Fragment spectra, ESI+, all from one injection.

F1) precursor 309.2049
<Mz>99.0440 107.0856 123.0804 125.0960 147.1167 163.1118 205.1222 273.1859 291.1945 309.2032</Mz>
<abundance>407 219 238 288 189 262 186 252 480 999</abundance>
Unknown. Eluted at 2.9 min.

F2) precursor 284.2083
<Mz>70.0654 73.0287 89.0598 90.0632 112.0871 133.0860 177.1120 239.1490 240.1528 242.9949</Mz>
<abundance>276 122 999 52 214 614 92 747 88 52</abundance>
<ion>"" "C3H5O2+" "C4H9O2+" "" "" "C6H13O3+" "" "C10H23O6+ (C2H7N lost)" "" ""</ion>
The ion is C12H30NO6+. Class: Organooxygen compounds. (p = 0.98). Eluted at 1.0 min.

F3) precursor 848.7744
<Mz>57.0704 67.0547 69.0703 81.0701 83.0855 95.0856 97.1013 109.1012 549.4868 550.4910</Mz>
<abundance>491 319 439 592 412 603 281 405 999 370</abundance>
<ion>"C4H9+" "C5H7+" "C5H9+" "C6H9+" "C6H11+" "C7H11+" "C7H13+" "C8H13+" "C35H65O4+" ""</ion>
triacylglycerol; TG 50:2; C53H98O6; [M+NH4]+. Only the total of carbons and double bonds is known. Eluted at 6.3 min.

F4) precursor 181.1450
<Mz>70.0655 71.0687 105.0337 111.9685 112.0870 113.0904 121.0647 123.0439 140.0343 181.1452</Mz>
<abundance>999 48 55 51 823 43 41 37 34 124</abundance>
<ion>"C4H8N+" "" "" "" "C5H10N3+ (C4H7N lost)" "" "" "" "" "precursor"</ion>
The ion is C9H17N4+. This ion alone may not settle the call. (p = 0.92). Eluted at 0.6 min.

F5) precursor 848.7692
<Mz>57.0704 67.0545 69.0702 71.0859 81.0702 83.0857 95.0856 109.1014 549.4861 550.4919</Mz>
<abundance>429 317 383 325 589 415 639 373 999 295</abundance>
<ion>"C4H9+" "C5H7+" "C5H9+" "C5H11+" "C6H9+" "C6H11+" "C7H11+" "C8H13+" "C35H65O4+" ""</ion>
triacylglycerol; TG 50:2; C53H98O6; [M+NH4]+. Only the total of carbons and double bonds is known. Eluted at 5.9 min.

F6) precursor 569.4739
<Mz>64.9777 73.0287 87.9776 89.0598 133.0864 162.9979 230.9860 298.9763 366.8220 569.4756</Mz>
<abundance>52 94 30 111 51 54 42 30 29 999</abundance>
<ion>"" "C3H5O2+" "" "" "" "" "" "" "" "precursor"</ion>
Ion C32H66NaO6+, likely [M+Na]+ of C32H66O6; structure open. Class: Organooxygen compounds. This ion alone may not settle the call. (p = 0.90). Eluted at 6.7 min.

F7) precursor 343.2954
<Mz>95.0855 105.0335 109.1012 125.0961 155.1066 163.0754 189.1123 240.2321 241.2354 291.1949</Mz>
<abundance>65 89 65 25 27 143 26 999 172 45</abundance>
<ion>"C7H11+" "" "C8H13+" "" "" "" "" "C15H30NO+" "" ""</ion>
Level 3: C19H39N2O3 | [M]+ | Lauramidopropyl betaine or isomer | O=C(O)C[N+](C)(C)CCCNC(=O)CCCCCCCCCCC Chain isomers are possible. Class: Organic acids and derivatives > Carboxylic acids and derivatives. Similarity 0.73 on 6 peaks. Eluted at 3.3 min.

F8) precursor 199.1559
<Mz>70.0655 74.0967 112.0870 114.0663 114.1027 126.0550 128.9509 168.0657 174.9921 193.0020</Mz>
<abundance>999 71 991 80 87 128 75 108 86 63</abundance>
<ion>"C4H8N+" "C4H12N+" "C5H10N3+ (C4H9NO lost)" "C4H8N3O+ (C5H11N lost)" "C5H12N3+ (C4H7NO lost)" "" "" "" "" ""</ion>
The ion is C9H19N4O+. (p = 1.00). Eluted at 0.4 min.

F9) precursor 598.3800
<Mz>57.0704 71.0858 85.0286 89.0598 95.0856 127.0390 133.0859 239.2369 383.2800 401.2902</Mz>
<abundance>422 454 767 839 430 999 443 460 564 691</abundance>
<ion>"C4H9+" "C5H11+" "C4H5O2+" "C4H9O2+" "C7H11+" "C6H7O3+" "C6H13O3+" "C16H31O+" "" "C22H41O6+"</ion>
Ion C28H56NO12+, likely [M+NH4]+ of C28H52O12; structure open. (p = 0.94). Eluted at 4.1 min.

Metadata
Organism: Homo sapiens
Mass spectrometer: Q Exactive
This injection: extract: ethanol-water (9:1); time: day 6; method: C18 reverse phase, positive ESI, Q Exactive; material: oral cavity swab
